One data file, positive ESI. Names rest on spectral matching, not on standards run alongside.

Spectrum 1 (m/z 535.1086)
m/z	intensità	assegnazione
287.054	100	C15H11O6+
467.219	14
429.991	12
506.168	10
288.055	9
186.079	8
127.041	8
120.064	7
289.067	7
297.215	7
138.056	7
212.883	7
340.028	7
396.126	7
478.529	7
425.018	6
146.976	6
374.879	6
431.430	6
400.995	6
99.044	6	C5H7O2+
250.866	6
426.759	6
324.147	6
358.055	6
370.877	5
388.910	5
413.902	5
Best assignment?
Composition C24H23O14+; not identified further. Confidence 0.95. It comes off at 3.1 min.

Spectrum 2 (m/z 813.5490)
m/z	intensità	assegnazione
407.279	100	C24H39O5+
353.248	58	C24H33O2+
389.272	49	C24H37O4+
408.280	33
371.250	21
335.236	17	C24H31O+
390.270	16
307.246	14	C16H35O5+
243.142	9
271.168	8	C18H23O2+
354.251	8
409.288	7	C31H37+
221.138	7
813.558	6	C48H77O10+ (precursor)
89.059	6
325.250	5	C23H33O+
123.116	5	C9H15+
245.155	5	C16H21O2+
785.824	5
175.100	5
372.264	4
293.233	4	C15H33O5+
408.244	4
Identity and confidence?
Composition C48H77O10+; not identified further. Likely class: Steroids and steroid derivatives. Confidence 1.00. It comes off at 4.3 min.

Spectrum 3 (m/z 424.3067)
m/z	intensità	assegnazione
371.257	100	C24H35O3+ (2 H2O + NH3 lost)
372.255	45	C23H34NO3+ (CH8O2 lost)
353.249	28	C24H33O2+ (H9NO3 lost)
373.263	17
354.010	16
334.079	13
145.101	13	C11H13+
259.164	12
335.223	12	C20H31O4+ (C4H11NO lost)
229.147	11
264.065	11
145.005	10
354.262	10	C20H36NO4+ (C4H6O lost)
139.023	9
358.152	9
137.094	9
322.292	9
354.202	9
171.114	9
355.262	9
168.100	8
372.183	8
147.116	8	C11H15+
175.149	8	C13H19+
300.939	8
392.039	8
402.494	8
402.728	8
Annotation?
Composition C24H42NO5+; not identified further. Likely class: Steroids and steroid derivatives. Confidence 0.94. It comes off at 4.5 min.

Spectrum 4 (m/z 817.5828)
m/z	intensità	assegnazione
355.263	100	C24H35O2+
373.274	72	C24H37O3+
817.583	35	C48H81O10+ (precursor)
356.266	26
374.277	19
799.573	10	C48H79O9+ (H2O lost)
391.284	7	C24H39O4+
800.577	6
213.164	4	C16H21+
Which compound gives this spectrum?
Composition C48H81O10+; not identified further. Likely class: Steroids and steroid derivatives. Confidence 1.00. It comes off at 4.5 min.

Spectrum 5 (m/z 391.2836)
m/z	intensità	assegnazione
355.263	100	C24H35O2+ (2 H2O lost)
373.274	29	C24H37O3+ (H2O lost)
356.268	20
337.252	17	C24H33O+ (3 H2O lost)
389.263	14
371.258	14
159.116	10	C12H15+
353.249	9
207.139	5	C13H19O2+
213.164	5	C16H21+
273.186	5	C18H25O2+
161.129	5
174.976	5
157.095	5
243.142	5
355.164	4
173.086	4
170.114	4
346.913	4
105.070	4	C8H9+
271.157	4
277.191	4
What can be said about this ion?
Composition C24H39O4+; not identified further. Likely class: Steroids and steroid derivatives. Confidence 1.00. It comes off at 3.9 min.

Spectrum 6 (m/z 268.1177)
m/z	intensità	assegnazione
268.117	100	C13H18NO5+ (precursor)
222.111	94	C12H16NO3+ (CH2O2 lost)
120.081	42	C8H10N+
162.091	24	C10H12NO+
132.079	19
208.097	19	C11H14NO3+ (C2H4O2 lost)
166.087	17	C9H12NO2+
232.102	15
131.051	14
134.093	13
119.072	9
186.091	8	C12H12NO+ (CH6O4 lost)
121.083	8
149.064	7
205.120	7
133.066	7
144.078	7
168.082	6
263.165	6
238.112	6
250.066	6
193.056	6
207.049	6
103.046	6
129.053	6
193.040	6
115.054	5	C9H7+
167.015	5
What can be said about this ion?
Ion C13H18NO5+, likely [M+H]+ of C13H17NO5; structure open. Likely class: Carboxylic acids and derivatives. Confidence 0.98. It comes off at 0.5 min.
Chance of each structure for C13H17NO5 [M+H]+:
  O=C(O)CC(O)CNC(Cc1ccccc1)C(=O)O (in silico) (9%)
  O=C(CNC(Cc1ccccc1)C(=O)O)C(O)CO (in silico) (4%)
  none of these (87%)

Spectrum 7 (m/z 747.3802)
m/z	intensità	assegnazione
355.264	100	C24H35O2+
373.272	71	C24H37O3+
391.286	34	C24H39O4+
374.272	31
356.267	22
213.162	11	C16H21+
569.958	9
227.176	8
644.014	7
163.057	7
216.183	7
373.207	7	C15H33O10+
357.264	7	C20H37O5+
729.364	7	C36H57O15+ (H2O lost)
245.156	7	C16H21O2+
146.113	6
473.833	6
498.287	6
611.716	6
645.989	6
141.020	6
164.989	5
439.252	5	C20H39O10+
606.011	5
141.992	5
647.107	5
696.470	5
147.112	5
What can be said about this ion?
Ion C36H59O16+, likely [M+H]+ of C36H58O16; structure open. Likely class: Steroids and steroid derivatives. Confidence 0.92. It comes off at 3.9 min.
Chance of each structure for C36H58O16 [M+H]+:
  CC(CCC(=O)O)C1CCC2C3C(O)CC4CC(OC5OC(C(=O)O)C(OC6OC(CO)C(O)C(O)C6O)C(O)C5O)CCC4(C)C3CC(O)C12C (in silico) (9%)
  CC(CCC(=O)O)C1CCC2C3C(O)CC4CC(OC5OC(C(=O)O)C(O)C(OC6OC(CO)C(O)C(O)C6O)C5O)CCC4(C)C3CC(O)C12C (in silico) (7%)
  none of these (84%)

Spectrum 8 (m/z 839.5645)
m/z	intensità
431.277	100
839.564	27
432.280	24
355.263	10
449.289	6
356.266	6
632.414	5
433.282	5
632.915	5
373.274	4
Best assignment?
Composition C48H80NaO10+; not identified further. Likely class: Steroids and steroid derivatives. Confidence 1.00. It comes off at 4.5 min.

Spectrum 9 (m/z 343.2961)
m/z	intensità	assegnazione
240.231	100	C15H30NO+
241.229	26	C14H29N2O+
325.260	12
163.079	11
255.175	11
86.031	9
283.187	8
297.107	8
306.944	8
147.076	7	C5H11N2O3+
207.940	7
131.089	7
165.137	7
166.171	7
167.022	6
217.095	6
278.148	6
296.980	6
116.068	6
160.067	6
174.931	6
81.071	5
177.011	5
322.982	5
208.066	5
215.060	5
85.028	5	C4H5O2+
116.084	5
Best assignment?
Composition C19H39N2O3+; not identified further. Likely class: Carboxylic acids and derivatives. Confidence 0.91. It comes off at 4.6 min.

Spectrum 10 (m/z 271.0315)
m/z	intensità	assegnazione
156.011	100	C6H6NO2S+
271.031	44	C9H11N4O2S2+ (precursor)
108.044	13	C6H6NO+
92.049	11	C6H6N+
157.014	8
116.027	4	C3H6N3S+
What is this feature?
[M+H]+, C9H10N4O2S2, Cc1nnc(NS(=O)(=O)c2ccc(N)cc2)s1, sulfamethizole [level 2] A positional isomer or stereoisomer could give the same spectrum. (Benzenoids / Benzene and substituted derivatives). It comes off at 2.2 min.

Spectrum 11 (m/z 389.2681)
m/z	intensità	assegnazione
353.247	100	C24H33O2+ (2 H2O lost)
371.258	58	C24H35O3+ (H2O lost)
389.270	54	C24H37O4+ (precursor)
335.237	39	C24H31O+ (3 H2O lost)
354.250	18
372.261	18
243.137	16	C16H19O2+
131.087	15	C10H11+
285.184	14	C19H25O2+
307.241	14	C23H31+ (CH6O4 lost)
145.102	12	C11H13+
245.154	12	C16H21O2+
199.150	12	C15H19+
336.237	11
133.102	9	C10H13+
185.134	8	C14H17+
211.148	8	C16H19+
213.162	8
325.251	7	C23H33O+ (CH2O2 + H2O lost)
195.137	7	C12H19O2+
197.133	7	C15H17+
161.132	7	C12H17+
317.228	7	C24H29+ (H8O4 lost)
171.117	7	C13H15+
297.180	7
223.145	7
184.121	6
311.203	6	C21H27O2+ (C3H10O2 lost)
Best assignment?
Composition C24H37O4+; not identified further. Likely class: Steroids and steroid derivatives. Confidence 1.00. It comes off at 4.2 min.

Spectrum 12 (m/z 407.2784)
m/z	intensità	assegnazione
353.246	100	C24H33O2+ (3 H2O lost)
389.268	58	C24H37O4+ (H2O lost)
371.257	43	C24H35O3+ (2 H2O lost)
407.279	22	C24H39O5+ (precursor)
354.251	21
307.242	20	C23H31+
243.137	17
390.272	16
335.236	14	C24H31O+ (H8O4 lost)
372.261	11
213.164	9	C16H21+
197.131	7	C15H17+
308.245	6
325.253	5	C23H33O+ (CH6O4 lost)
199.147	5	C15H19+
245.152	4	C16H21O2+
231.175	4	C16H23O+
Annotation?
[M+H]+ of C24H38O5. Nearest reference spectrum 3-alpha-7-beta-12-keto, CC(CCC(=O)O)C1CCC2C3C(O)CC4CC(O)CCC4(C)C3CC(=O)C12C; the fit is partial, so an isomer is as likely. Belongs to Lipids and lipid-like molecules / Steroids and steroid derivatives. It comes off at 4.3 min.

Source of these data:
Organism or sample type: Homo sapiens
Instrument: impact
Sample metadata: material: feces; method: C18 reverse phase, ESI positive, Maxis Impact HD; clinical group: healthy; extract: ethanol-water (9:1); time: day 24
Project: Malawi Legume Study
